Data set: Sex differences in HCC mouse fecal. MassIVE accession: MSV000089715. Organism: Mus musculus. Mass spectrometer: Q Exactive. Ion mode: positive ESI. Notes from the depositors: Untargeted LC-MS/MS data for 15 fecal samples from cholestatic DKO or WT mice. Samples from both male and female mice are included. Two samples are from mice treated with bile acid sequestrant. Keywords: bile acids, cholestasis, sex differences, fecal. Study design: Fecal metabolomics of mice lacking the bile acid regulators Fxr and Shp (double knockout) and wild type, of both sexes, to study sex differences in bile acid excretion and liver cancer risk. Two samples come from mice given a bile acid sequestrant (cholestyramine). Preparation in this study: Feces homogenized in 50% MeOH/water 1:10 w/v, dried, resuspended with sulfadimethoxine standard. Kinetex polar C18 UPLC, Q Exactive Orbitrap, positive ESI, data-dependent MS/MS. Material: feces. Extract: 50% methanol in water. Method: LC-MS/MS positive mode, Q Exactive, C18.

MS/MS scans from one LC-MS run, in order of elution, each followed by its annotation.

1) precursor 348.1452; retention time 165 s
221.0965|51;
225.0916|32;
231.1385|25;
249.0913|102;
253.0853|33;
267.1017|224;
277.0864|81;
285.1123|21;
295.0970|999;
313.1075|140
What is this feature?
Ion C18H22NO6+, likely [M+NH4]+ of C18H18O6; structure open. (p = 0.98).
Structure candidates for C18H18O6 [M+NH4]+, most likely first: O=C(O)CCc1ccc(O)c(-c2cc(CCC(=O)O)ccc2O)c1, p=0.09 | 2,2-bis(3-hydroxyphenyl)hexanedioic acid, O=C(O)CCCC(C(=O)O)(c1cccc(O)c1)c1cccc(O)c1, p=0.04 | O=C(O)CCc1cccc(O)c1-c1c(O)cccc1CCC(=O)O (in silico), p=0.03 | something else, p=0.84
Annotated peaks: 313.1075 C18H17O5+ loss of H2O + NH3 | 295.0970 C18H15O4+ loss of 2 H2O + NH3 | 277.0864 C18H13O3+ loss of H9NO3 | 267.1017 C17H15O3+ loss of CH7NO3 | 249.0913 C17H13O2+ loss of CH9NO4 | 221.0965 C16H13O+

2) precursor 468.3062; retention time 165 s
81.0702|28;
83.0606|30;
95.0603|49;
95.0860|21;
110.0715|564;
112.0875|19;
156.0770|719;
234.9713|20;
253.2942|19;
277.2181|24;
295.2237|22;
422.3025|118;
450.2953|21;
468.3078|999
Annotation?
Ion C24H42N3O6+, likely [M+H]+ of C24H41N3O6; structure open. Class: Carboxylic acids and derivatives. (p = 0.96).
Annotated peaks: 468.3078 C24H42N3O6+ (precursor) | 422.3025 C23H40N3O4+ loss of CH2O2 | 156.0770 C6H10N3O2+ | 110.0715 C5H8N3+ | 95.0603 C5H7N2+ | 83.0606 C4H7N2+

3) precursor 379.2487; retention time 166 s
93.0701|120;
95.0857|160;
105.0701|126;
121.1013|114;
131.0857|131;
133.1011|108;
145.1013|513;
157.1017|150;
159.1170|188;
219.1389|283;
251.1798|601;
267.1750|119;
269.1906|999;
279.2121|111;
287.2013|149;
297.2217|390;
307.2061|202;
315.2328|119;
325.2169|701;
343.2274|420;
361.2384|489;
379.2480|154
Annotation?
Ion formula probably C22H35O5+. (p = 0.87).
Annotated peaks: 379.2480 C22H35O5+ (precursor) | 361.2384 C22H33O4+ loss of H2O | 343.2274 C22H31O3+ loss of 2 H2O | 325.2169 C22H29O2+ loss of 3 H2O | 315.2328 C21H31O2+ loss of CH2O2 + H2O | 307.2061 C22H27O+ loss of H8O4 | 297.2217 C21H29O+ loss of CH6O4 | 287.2013 C19H27O2+ loss of C3H8O3 | 279.2121 C21H27+ | 269.1906 C19H25O+ | 267.1750 C19H23O+ | 251.1798 C19H23+ | 219.1389 C14H19O2+ | 159.1170 C12H15+ | 157.1017 C12H13+ | 145.1013 C11H13+ | 133.1011 C10H13+ | 131.0857 C10H11+ | 121.1013 C9H13+ | 105.0701 C8H9+ | 95.0857 C7H11+ | 93.0701 C7H9+

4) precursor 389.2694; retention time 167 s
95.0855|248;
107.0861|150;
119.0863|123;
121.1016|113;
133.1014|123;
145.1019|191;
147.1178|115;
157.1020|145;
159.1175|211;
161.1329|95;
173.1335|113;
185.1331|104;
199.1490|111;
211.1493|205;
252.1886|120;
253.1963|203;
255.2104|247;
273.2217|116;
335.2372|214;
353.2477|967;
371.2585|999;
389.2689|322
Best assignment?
Composition C24H37O4+; not identified further. Class: Steroids and steroid derivatives. (p = 1.00).
Annotated peaks: 389.2689 C24H37O4+ (precursor) | 371.2585 C24H35O3+ loss of H2O | 353.2477 C24H33O2+ loss of 2 H2O | 335.2372 C24H31O+ loss of 3 H2O | 273.2217 C19H29O+ | 255.2104 C19H27+ | 253.1963 C19H25+ | 252.1886 C19H24+• | 211.1493 C16H19+ | 199.1490 C15H19+ | 185.1331 C14H17+ | 173.1335 C13H17+ | 161.1329 C12H17+ | 159.1175 C12H15+ | 157.1020 C12H13+ | 147.1178 C11H15+ | 145.1019 C11H13+ | 133.1014 C10H13+ | 121.1016 C9H13+ | 119.0863 C9H11+ | 107.0861 C8H11+ | 95.0855 C7H11+

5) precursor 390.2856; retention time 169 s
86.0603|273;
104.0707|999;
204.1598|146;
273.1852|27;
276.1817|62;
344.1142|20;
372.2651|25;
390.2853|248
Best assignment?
Composition C20H40NO6+; not identified further. Another ion of the same compound would help confirm this. (p = 0.95).
Annotated peaks: 390.2853 C20H40NO6+ (precursor) | 276.1817 C13H26NO5+ | 204.1598 C10H22NO3+ | 104.0707 C4H10NO2+ | 86.0603 C4H8NO+

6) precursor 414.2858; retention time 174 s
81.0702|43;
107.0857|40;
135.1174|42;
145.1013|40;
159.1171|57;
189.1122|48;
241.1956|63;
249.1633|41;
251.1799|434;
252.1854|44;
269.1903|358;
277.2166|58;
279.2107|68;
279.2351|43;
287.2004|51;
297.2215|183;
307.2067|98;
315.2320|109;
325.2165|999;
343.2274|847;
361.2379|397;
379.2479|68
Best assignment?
Ion C22H40NO6+, likely [M+NH4]+ of C22H36O6; structure open. (p = 0.97).
Annotated peaks: 379.2479 C22H35O5+ loss of H2O + NH3 | 361.2379 C22H33O4+ loss of 2 H2O + NH3 | 343.2274 C22H31O3+ loss of H9NO3 | 325.2165 C22H29O2+ loss of H11NO4 | 315.2320 C21H31O2+ loss of CH9NO4 | 297.2215 C21H29O+ | 287.2004 C19H27O2+ | 279.2107 C21H27+ | 277.2166 C18H29O2+ | 269.1903 C19H25O+ | 251.1799 C19H23+ | 189.1122 C9H17O4+ | 159.1171 C12H15+ | 145.1013 C11H13+ | 135.1174 C10H15+ | 107.0857 C8H11+ | 81.0702 C6H9+

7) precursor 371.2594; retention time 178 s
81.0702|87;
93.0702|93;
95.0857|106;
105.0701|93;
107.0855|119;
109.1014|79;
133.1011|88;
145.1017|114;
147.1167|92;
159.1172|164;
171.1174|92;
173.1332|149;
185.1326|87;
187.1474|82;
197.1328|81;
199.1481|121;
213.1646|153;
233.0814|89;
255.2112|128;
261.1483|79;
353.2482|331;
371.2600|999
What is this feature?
Ion formula probably C24H35O3+. Class: Steroids and steroid derivatives. (p = 0.78).
Annotated peaks: 371.2600 C24H35O3+ (precursor) | 353.2482 C24H33O2+ loss of H2O | 261.1483 C16H21O3+ | 255.2112 C19H27+ | 213.1646 C16H21+ | 199.1481 C15H19+ | 197.1328 C15H17+ | 185.1326 C14H17+ | 173.1332 C13H17+ | 171.1174 C13H15+ | 159.1172 C12H15+ | 147.1167 C11H15+ | 145.1017 C11H13+ | 133.1011 C10H13+ | 109.1014 C8H13+ | 107.0855 C8H11+ | 105.0701 C8H9+ | 95.0857 C7H11+ | 93.0702 C7H9+ | 81.0702 C6H9+

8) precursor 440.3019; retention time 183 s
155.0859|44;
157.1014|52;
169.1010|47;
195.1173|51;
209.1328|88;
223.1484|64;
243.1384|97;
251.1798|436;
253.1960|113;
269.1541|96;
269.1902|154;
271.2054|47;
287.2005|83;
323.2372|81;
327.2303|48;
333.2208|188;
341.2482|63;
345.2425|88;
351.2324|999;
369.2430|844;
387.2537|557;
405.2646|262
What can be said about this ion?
Ion C24H42NO6+, likely [M+NH4]+ of C24H38O6; structure open. Class: Steroids and steroid derivatives. (p = 0.92).
Structure candidates for C24H38O6 [M+NH4]+, most likely first: CC(C=CC(=O)O)C1CCC2C3C(O)C(O)C4CC(O)CCC4(C)C3CC(O)C12C, p=0.15 | CC(CCC(=O)O)C1CCC2C3C(O)CC4CC(=O)C(O)CC4(C)C3CC(O)C12C, p=0.05 | CC(CCC(=O)O)C1CCC2C3C(O)CC4CC(O)CCC4(C)C3(O)CC(=O)C12C, p=0.05 | CC(CCC(=O)O)C1CCC2C3C(O)CC4CC(O)CCC4(C)C3C(O)C(=O)C12C, p=0.04 | Monoketocholic acid, CC(CCC(=O)O)C1CCC2C3C(O)CC4CC(O)CC(=O)C4(C)C3CC(O)C12C, p=0.04 | something else, p=0.67
Annotated peaks: 405.2646 C24H37O5+ loss of H2O + NH3 | 387.2537 C24H35O4+ loss of 2 H2O + NH3 | 369.2430 C24H33O3+ loss of H9NO3 | 351.2324 C24H31O2+ loss of H11NO4 | 345.2425 C22H33O3+ loss of C2H9NO3 | 341.2482 C23H33O2+ loss of CH9NO4 | 323.2372 C23H31O+ | 223.1484 C17H19+ | 209.1328 C16H17+ | 195.1173 C15H15+ | 169.1010 C13H13+ | 157.1014 C12H13+ | 155.0859 C12H11+

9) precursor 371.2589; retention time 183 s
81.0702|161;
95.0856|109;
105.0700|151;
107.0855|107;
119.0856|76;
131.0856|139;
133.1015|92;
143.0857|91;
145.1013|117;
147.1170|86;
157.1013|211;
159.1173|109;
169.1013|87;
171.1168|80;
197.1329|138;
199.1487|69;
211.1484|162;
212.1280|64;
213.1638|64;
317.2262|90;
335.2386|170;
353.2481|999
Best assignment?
Composition C24H35O3+; not identified further. Class: Steroids and steroid derivatives. (p = 1.00).
Annotated peaks: 353.2481 C24H33O2+ loss of H2O | 317.2262 C24H29+ loss of 3 H2O | 213.1638 C16H21+ | 211.1484 C16H19+ | 199.1487 C15H19+ | 197.1329 C15H17+ | 171.1168 C13H15+ | 169.1013 C13H13+ | 159.1173 C12H15+ | 157.1013 C12H13+ | 147.1170 C11H15+ | 145.1013 C11H13+ | 143.0857 C11H11+ | 133.1015 C10H13+ | 131.0856 C10H11+ | 119.0856 C9H11+ | 107.0855 C8H11+ | 105.0700 C8H9+ | 95.0856 C7H11+ | 81.0702 C6H9+

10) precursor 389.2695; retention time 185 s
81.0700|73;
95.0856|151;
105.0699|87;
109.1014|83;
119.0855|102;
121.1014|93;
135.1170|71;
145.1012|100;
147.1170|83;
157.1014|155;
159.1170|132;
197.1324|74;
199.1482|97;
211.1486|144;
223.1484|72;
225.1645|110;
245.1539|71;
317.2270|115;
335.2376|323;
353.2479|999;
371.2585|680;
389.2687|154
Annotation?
Composition C24H37O4+; not identified further. Class: Steroids and steroid derivatives. (p = 1.00).
Annotated peaks: 389.2687 C24H37O4+ (precursor) | 371.2585 C24H35O3+ loss of H2O | 353.2479 C24H33O2+ loss of 2 H2O | 335.2376 C24H31O+ loss of 3 H2O | 317.2270 C24H29+ loss of H8O4 | 245.1539 C16H21O2+ | 225.1645 C17H21+ | 211.1486 C16H19+ | 199.1482 C15H19+ | 197.1324 C15H17+ | 159.1170 C12H15+ | 157.1014 C12H13+ | 147.1170 C11H15+ | 145.1012 C11H13+ | 135.1170 C10H15+ | 121.1014 C9H13+ | 119.0855 C9H11+ | 109.1014 C8H13+ | 105.0699 C8H9+ | 95.0856 C7H11+ | 81.0700 C6H9+

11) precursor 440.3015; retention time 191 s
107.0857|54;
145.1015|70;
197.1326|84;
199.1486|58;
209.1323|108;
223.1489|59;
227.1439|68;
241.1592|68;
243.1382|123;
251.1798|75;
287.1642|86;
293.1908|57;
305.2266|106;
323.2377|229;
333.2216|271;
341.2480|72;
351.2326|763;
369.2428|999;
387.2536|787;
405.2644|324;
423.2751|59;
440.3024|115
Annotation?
Ion C24H42NO6+, likely [M+NH4]+ of C24H38O6; structure open. Class: Steroids and steroid derivatives. (p = 0.98).
Structure candidates for C24H38O6 [M+NH4]+, most likely first: CC(CCC(=O)O)C1CCC2C3C(O)CC4CC(O)CCC4(C)C3C(=O)C(O)C12C, p=0.15 | CC(CCC(=O)O)C1CCC2C3C(=O)C(O)C4CC(O)CCC4(C)C3CC(O)C12C, p=0.11 | CC(CCC(=O)O)C1CCC2C3C(O)CC4CC(O)CCC4(C)C3(O)CC(=O)C12C, p=0.04 | something else, p=0.70
Annotated peaks: 440.3024 C24H42NO6+ (precursor) | 423.2751 C24H39O6+ loss of NH3 | 405.2644 C24H37O5+ loss of H2O + NH3 | 387.2536 C24H35O4+ loss of 2 H2O + NH3 | 369.2428 C24H33O3+ loss of H9NO3 | 351.2326 C24H31O2+ loss of H11NO4 | 341.2480 C23H33O2+ loss of CH9NO4 | 323.2377 C23H31O+ | 305.2266 C23H29+ | 293.1908 C21H25O+ | 241.1592 C17H21O+ | 227.1439 C16H19O+ | 223.1489 C17H19+ | 209.1323 C16H17+ | 199.1486 C15H19+ | 197.1326 C15H17+ | 145.1015 C11H13+ | 107.0857 C8H11+

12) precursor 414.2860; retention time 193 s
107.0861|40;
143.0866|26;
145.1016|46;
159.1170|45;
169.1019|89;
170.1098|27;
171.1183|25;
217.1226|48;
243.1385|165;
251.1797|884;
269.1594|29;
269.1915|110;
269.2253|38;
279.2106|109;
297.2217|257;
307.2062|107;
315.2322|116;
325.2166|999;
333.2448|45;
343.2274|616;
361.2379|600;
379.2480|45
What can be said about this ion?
Ion C22H40NO6+, likely [M+NH4]+ of C22H36O6; structure open. (p = 0.96).
Annotated peaks: 379.2480 C22H35O5+ loss of H2O + NH3 | 361.2379 C22H33O4+ loss of 2 H2O + NH3 | 343.2274 C22H31O3+ loss of H9NO3 | 325.2166 C22H29O2+ loss of H11NO4 | 315.2322 C21H31O2+ loss of CH9NO4 | 297.2217 C21H29O+ | 279.2106 C21H27+ | 251.1797 C19H23+ | 217.1226 C14H17O2+ | 169.1019 C13H13+ | 159.1170 C12H15+ | 145.1016 C11H13+ | 107.0861 C8H11+

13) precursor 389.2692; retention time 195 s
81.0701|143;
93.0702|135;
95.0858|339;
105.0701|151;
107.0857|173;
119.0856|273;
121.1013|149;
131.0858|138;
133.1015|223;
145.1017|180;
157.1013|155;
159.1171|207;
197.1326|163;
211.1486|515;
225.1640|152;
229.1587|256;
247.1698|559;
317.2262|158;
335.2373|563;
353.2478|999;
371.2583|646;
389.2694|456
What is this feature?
Composition C24H37O4+; not identified further. Class: Steroids and steroid derivatives. (p = 1.00).
Annotated peaks: 389.2694 C24H37O4+ (precursor) | 371.2583 C24H35O3+ loss of H2O | 353.2478 C24H33O2+ loss of 2 H2O | 335.2373 C24H31O+ loss of 3 H2O | 317.2262 C24H29+ loss of H8O4 | 247.1698 C16H23O2+ | 229.1587 C16H21O+ | 225.1640 C17H21+ | 211.1486 C16H19+ | 197.1326 C15H17+ | 159.1171 C12H15+ | 157.1013 C12H13+ | 145.1017 C11H13+ | 133.1015 C10H13+ | 131.0858 C10H11+ | 121.1013 C9H13+ | 119.0856 C9H11+ | 107.0857 C8H11+ | 105.0701 C8H9+ | 95.0858 C7H11+ | 93.0702 C7H9+ | 81.0701 C6H9+

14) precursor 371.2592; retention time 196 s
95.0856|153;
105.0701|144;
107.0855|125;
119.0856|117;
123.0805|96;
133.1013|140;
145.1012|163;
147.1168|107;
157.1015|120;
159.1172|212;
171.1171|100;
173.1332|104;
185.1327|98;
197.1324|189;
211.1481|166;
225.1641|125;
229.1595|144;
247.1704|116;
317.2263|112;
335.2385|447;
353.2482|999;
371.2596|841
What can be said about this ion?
Composition C24H35O3+; not identified further. (p = 1.00).
Annotated peaks: 371.2596 C24H35O3+ (precursor) | 353.2482 C24H33O2+ loss of H2O | 335.2385 C24H31O+ loss of 2 H2O | 317.2263 C24H29+ loss of 3 H2O | 247.1704 C16H23O2+ | 229.1595 C16H21O+ | 225.1641 C17H21+ | 211.1481 C16H19+ | 197.1324 C15H17+ | 185.1327 C14H17+ | 173.1332 C13H17+ | 171.1171 C13H15+ | 159.1172 C12H15+ | 157.1015 C12H13+ | 147.1168 C11H15+ | 145.1012 C11H13+ | 133.1013 C10H13+ | 123.0805 C8H11O+ | 119.0856 C9H11+ | 107.0855 C8H11+ | 105.0701 C8H9+ | 95.0856 C7H11+

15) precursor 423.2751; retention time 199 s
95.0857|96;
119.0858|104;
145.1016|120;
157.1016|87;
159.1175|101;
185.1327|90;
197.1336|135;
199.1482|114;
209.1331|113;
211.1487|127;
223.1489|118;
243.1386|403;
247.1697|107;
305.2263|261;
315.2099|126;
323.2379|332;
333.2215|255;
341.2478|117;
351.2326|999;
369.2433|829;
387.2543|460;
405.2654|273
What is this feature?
Composition C24H39O6+; not identified further. Class: Steroids and steroid derivatives. (p = 1.00).
Annotated peaks: 405.2654 C24H37O5+ loss of H2O | 387.2543 C24H35O4+ loss of 2 H2O | 369.2433 C24H33O3+ loss of 3 H2O | 351.2326 C24H31O2+ loss of H8O4 | 341.2478 C23H33O2+ loss of CH6O4 | 333.2215 C24H29O+ loss of H10O5 | 323.2379 C23H31O+ | 305.2263 C23H29+ | 247.1697 C16H23O2+ | 223.1489 C17H19+ | 211.1487 C16H19+ | 209.1331 C16H17+ | 199.1482 C15H19+ | 197.1336 C15H17+ | 185.1327 C14H17+ | 159.1175 C12H15+ | 157.1016 C12H13+ | 145.1016 C11H13+ | 119.0858 C9H11+ | 95.0857 C7H11+

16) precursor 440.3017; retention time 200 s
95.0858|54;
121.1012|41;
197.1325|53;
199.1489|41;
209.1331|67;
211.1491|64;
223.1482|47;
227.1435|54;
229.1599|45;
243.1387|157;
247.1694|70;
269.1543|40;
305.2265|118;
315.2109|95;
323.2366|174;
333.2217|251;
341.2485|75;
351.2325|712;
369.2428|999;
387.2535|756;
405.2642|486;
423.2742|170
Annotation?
Ion C24H42NO6+, likely [M+NH4]+ of C24H38O6; structure open. Class: Steroids and steroid derivatives. (p = 0.97).
Structure candidates for C24H38O6 [M+NH4]+, most likely first: CC(CCC(=O)O)C1CCC2C3C(O)CC4CC(O)CCC4(C)C3C(=O)C(O)C12C, p=0.15 | CC(CCC(=O)O)C1CCC2C3C(=O)C(O)C4CC(O)CCC4(C)C3CC(O)C12C, p=0.11 | CC(CCC(=O)O)C1CCC2C3C(O)CC4CC(O)CCC4(C)C3(O)CC(=O)C12C, p=0.04 | something else, p=0.70
Annotated peaks: 423.2742 C24H39O6+ loss of NH3 | 405.2642 C24H37O5+ loss of H2O + NH3 | 387.2535 C24H35O4+ loss of 2 H2O + NH3 | 369.2428 C24H33O3+ loss of H9NO3 | 351.2325 C24H31O2+ loss of H11NO4 | 341.2485 C23H33O2+ loss of CH9NO4 | 323.2366 C23H31O+ | 305.2265 C23H29+ | 247.1694 C16H23O2+ | 229.1599 C16H21O+ | 227.1435 C16H19O+ | 223.1482 C17H19+ | 211.1491 C16H19+ | 209.1331 C16H17+ | 199.1489 C15H19+ | 197.1325 C15H17+ | 121.1012 C9H13+ | 95.0858 C7H11+

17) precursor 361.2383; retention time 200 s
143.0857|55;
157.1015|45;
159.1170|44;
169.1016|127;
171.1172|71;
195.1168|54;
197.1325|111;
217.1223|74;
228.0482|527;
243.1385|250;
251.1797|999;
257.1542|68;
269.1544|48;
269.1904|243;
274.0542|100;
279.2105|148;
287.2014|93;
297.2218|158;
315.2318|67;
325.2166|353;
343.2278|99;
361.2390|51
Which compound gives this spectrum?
Composition C22H33O4+; not identified further. (p = 1.00).
Annotated peaks: 361.2390 C22H33O4+ (precursor) | 343.2278 C22H31O3+ loss of H2O | 325.2166 C22H29O2+ loss of 2 H2O | 315.2318 C21H31O2+ loss of CH2O2 | 297.2218 C21H29O+ loss of CH2O2 + H2O | 287.2014 C19H27O2+ loss of C3H6O2 | 279.2105 C21H27+ loss of CH6O4 | 269.1904 C19H25O+ loss of C3H8O3 | 257.1542 C17H21O2+ | 251.1797 C19H23+ | 243.1385 C16H19O2+ | 217.1223 C14H17O2+ | 197.1325 C15H17+ | 195.1168 C15H15+ | 171.1172 C13H15+ | 169.1016 C13H13+ | 159.1170 C12H15+ | 157.1015 C12H13+ | 143.0857 C11H11+

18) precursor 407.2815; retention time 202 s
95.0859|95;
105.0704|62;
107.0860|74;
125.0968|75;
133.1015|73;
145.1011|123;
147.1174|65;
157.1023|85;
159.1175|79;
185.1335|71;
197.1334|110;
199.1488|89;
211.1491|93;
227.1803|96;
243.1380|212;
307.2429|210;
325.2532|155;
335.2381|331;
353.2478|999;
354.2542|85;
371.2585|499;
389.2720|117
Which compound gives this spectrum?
3-alpha-7-beta-12-keto, CC(CCC(=O)O)C1CCC2C3C(O)CC4CC(O)CCC4(C)C3CC(=O)C12C or a close isomer (C24H38O5, [M+H]+). Class: Steroids and steroid derivatives. (p = 0.93).
Structure candidates for C24H38O5 [M+H]+, most likely first: 3-alpha-7-beta-12-keto, CC(CCC(=O)O)C1CCC2C3C(O)CC4CC(O)CCC4(C)C3CC(=O)C12C, p=0.37 | something else, p=0.63
Annotated peaks: 371.2585 C24H35O3+ loss of 2 H2O | 353.2478 C24H33O2+ loss of 3 H2O | 335.2381 C24H31O+ loss of H8O4 | 325.2532 C23H33O+ loss of CH6O4 | 307.2429 C23H31+ | 227.1803 C17H23+ | 211.1491 C16H19+ | 199.1488 C15H19+ | 197.1334 C15H17+ | 185.1335 C14H17+ | 159.1175 C12H15+ | 157.1023 C12H13+ | 147.1174 C11H15+ | 145.1011 C11H13+ | 133.1015 C10H13+ | 125.0968 C8H13O+ | 107.0860 C8H11+ | 105.0704 C8H9+ | 95.0859 C7H11+

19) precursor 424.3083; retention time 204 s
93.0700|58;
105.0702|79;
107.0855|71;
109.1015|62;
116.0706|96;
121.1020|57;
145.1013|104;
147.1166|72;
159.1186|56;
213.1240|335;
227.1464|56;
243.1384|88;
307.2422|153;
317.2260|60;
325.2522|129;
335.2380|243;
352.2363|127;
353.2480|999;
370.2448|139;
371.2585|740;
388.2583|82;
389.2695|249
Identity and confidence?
Composition C24H42NO5+; not identified further. Class: Steroids and steroid derivatives. (p = 1.00).
Annotated peaks: 389.2695 C24H37O4+ loss of H2O + NH3 | 371.2585 C24H35O3+ loss of 2 H2O + NH3 | 353.2480 C24H33O2+ loss of H9NO3 | 335.2380 C24H31O+ loss of H11NO4 | 325.2522 C23H33O+ loss of CH9NO4 | 307.2422 C23H31+ | 147.1166 C11H15+ | 145.1013 C11H13+ | 121.1020 C9H13+ | 109.1015 C8H13+ | 107.0855 C8H11+ | 105.0702 C8H9+ | 93.0700 C7H9+

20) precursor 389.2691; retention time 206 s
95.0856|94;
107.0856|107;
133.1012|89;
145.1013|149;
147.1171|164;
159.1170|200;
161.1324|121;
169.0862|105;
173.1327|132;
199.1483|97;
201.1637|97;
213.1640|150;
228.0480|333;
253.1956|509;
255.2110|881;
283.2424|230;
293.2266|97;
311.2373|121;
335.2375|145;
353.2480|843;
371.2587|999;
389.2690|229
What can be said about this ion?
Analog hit: a known compound | CC(C(O)CC(=O)O)C1CCC2C3C(O)CC4CC(O)CCC4(C)C3CCC12C | [M+H-H2O]+ | delta -2.0157 | -H2. Ion formula C24H37O4+. The formula is firmer than the structure. May be an in-source fragment of 19.
Annotated peaks: 389.2690 C24H37O4+ (precursor) | 371.2587 C24H35O3+ loss of H2O | 353.2480 C24H33O2+ loss of 2 H2O | 335.2375 C24H31O+ loss of 3 H2O | 311.2373 C22H31O+ loss of C2H6O3 | 293.2266 C22H29+ loss of C2H8O4 | 283.2424 C21H31+ | 255.2110 C19H27+ | 253.1956 C19H25+ | 213.1640 C16H21+ | 201.1637 C15H21+ | 199.1483 C15H19+ | 173.1327 C13H17+ | 169.0862 C9H13O3+ | 161.1324 C12H17+ | 159.1170 C12H15+ | 147.1171 C11H15+ | 145.1013 C11H13+ | 133.1012 C10H13+ | 107.0856 C8H11+ | 95.0856 C7H11+
